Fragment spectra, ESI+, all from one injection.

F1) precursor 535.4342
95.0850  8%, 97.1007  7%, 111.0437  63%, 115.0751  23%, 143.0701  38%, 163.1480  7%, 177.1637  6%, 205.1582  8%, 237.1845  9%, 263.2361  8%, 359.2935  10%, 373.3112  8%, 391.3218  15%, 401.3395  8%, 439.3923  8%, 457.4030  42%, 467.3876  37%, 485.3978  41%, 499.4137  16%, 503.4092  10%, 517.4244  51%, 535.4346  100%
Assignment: Best ion formula, uncertain: C33H59O5+. Estimated probability 0.75. Eluted at 9.5 min.
Peak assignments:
95.0850 = C7H11+
97.1007 = C7H13+
111.0437 = C6H7O2+
115.0751 = C6H11O2+
143.0701 = C7H11O3+
163.1480 = C12H19+
177.1637 = C13H21+
205.1582 = C14H21O+
237.1845 = C15H25O2+
263.2361 = C18H31O+
359.2935 = C24H39O2+
401.3395 = C27H45O2+
439.3923 = C31H51O+ (loss of C2H8O4)
457.4030 = C31H53O2+ (loss of C2H6O3)
467.3876 = C32H51O2+ (loss of CH8O3)
485.3978 = C32H53O3+ (loss of CH6O2)
499.4137 = C33H55O3+ (loss of 2 H2O)
503.4092 = C32H55O4+ (loss of CH4O)
517.4244 = C33H57O4+ (loss of H2O)
535.4346 = C33H59O5+ precursor

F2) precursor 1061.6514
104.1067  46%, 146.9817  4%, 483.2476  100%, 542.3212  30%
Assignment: Composition C52H100N2NaO14P2+; not identified further. Likely class: Glycerophospholipids. Estimated probability 0.91. Eluted at 6.9 min.
Peak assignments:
104.1067 = C5H14NO+
146.9817 = C2H5NaO4P+

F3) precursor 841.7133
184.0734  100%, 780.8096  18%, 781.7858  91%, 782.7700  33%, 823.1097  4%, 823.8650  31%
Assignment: Lipid: SM 44:2;O2 (C49H97N2O6P, [M+H]+). Sum composition; the individual chains are not resolved. Eluted at 24.4 min.
Peak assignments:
184.0734 = C5H15NO4P+

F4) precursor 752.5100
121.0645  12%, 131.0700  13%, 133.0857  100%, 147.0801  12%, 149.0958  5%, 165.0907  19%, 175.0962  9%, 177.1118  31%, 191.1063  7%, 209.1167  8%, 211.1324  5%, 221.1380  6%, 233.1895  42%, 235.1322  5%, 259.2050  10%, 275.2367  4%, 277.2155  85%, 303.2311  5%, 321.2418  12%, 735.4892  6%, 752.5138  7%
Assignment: C38H74NO13+; most likely C38H70O13 as [M+NH4]+. No structure assigned. Estimated probability 0.98. Eluted at 5.6 min.
Peak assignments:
121.0645 = C8H9O+
131.0700 = C6H11O3+
133.0857 = C6H13O3+
147.0801 = C10H11O+
149.0958 = C10H13O+
165.0907 = C10H13O2+
175.0962 = C8H15O4+
177.1118 = C8H17O4+
191.1063 = C12H15O2+
209.1167 = C12H17O3+
211.1324 = C12H19O3+
221.1380 = C10H21O5+
233.1895 = C16H25O+
235.1322 = C14H19O3+
259.2050 = C18H27O+
275.2367 = C19H31O+
277.2155 = C18H29O2+
303.2311 = C20H31O2+
321.2418 = C20H33O3+
735.4892 = C38H71O13+ (loss of NH3)
752.5138 = C38H74NO13+ precursor
Chance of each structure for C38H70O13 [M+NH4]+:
48% CC(C)(C)CC(C)(C)c1ccc(OCCOCCOCCOCCOCCOCCOCCOCCOCCOCCOCCOCCO)cc1
12% CCCCCCCCc1ccc(OCCOCCOCCOCCOCCOCCOCCOCCOCCOCCOCCOCCO)cc1
40% none of these

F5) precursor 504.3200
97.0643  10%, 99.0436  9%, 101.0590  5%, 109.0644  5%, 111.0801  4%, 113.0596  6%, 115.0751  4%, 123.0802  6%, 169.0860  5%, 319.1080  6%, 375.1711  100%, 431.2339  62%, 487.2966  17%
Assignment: The ion is best explained as C29H47NO4P+. Eluted at 5.2 min.
Peak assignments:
97.0643 = C6H9O+
109.0644 = C7H9O+
111.0801 = C7H11O+
123.0802 = C8H11O+
319.1080 = C17H20O4P+
375.1711 = C21H28O4P+
431.2339 = C25H36O4P+ (loss of C4H11N)
487.2966 = C29H44O4P+ (loss of NH3)

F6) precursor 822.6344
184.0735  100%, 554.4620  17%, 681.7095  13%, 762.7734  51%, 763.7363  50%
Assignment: ether phosphatidylcholine; PC O-40:5; C48H88NO7P; [M+H]+. Eluted at 22.5 min.
Peak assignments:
184.0735 = C5H15NO4P+

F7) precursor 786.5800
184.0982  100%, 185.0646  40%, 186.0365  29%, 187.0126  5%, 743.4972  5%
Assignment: No annotation. Eluted at 18.8 min.

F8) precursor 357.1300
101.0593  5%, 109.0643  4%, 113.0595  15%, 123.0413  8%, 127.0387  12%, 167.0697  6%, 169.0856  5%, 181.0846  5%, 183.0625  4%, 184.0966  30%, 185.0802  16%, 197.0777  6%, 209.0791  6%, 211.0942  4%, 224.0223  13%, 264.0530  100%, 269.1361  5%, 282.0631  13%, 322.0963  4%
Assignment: Level 3: C12H21NO8S | [M+NH4]+ | topiramate or isomer | CC1(C)OC2COC3(COS(N)(=O)=O)OC(C)(C)OC3C2O1. Compound class: Organoheterocyclic compounds / Dioxolopyrans. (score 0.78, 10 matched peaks). Eluted at 2.9 min.
Peak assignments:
127.0387 = C6H7O3+
167.0697 = C9H11O3+
184.0966 = C9H14NO3+
185.0802 = C9H13O4+
224.0223 = C6H10NO6S+
264.0530 = C9H14NO6S+ (loss of C3H11NO2)
282.0631 = C9H16NO7S+ (loss of C3H9NO)

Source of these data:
Source: Homo sapiens
Mass spectrometer: LTQ Velos ETD
Material: blood plasma
Method: LC-MS/MS lipidomics, positive mode
Study: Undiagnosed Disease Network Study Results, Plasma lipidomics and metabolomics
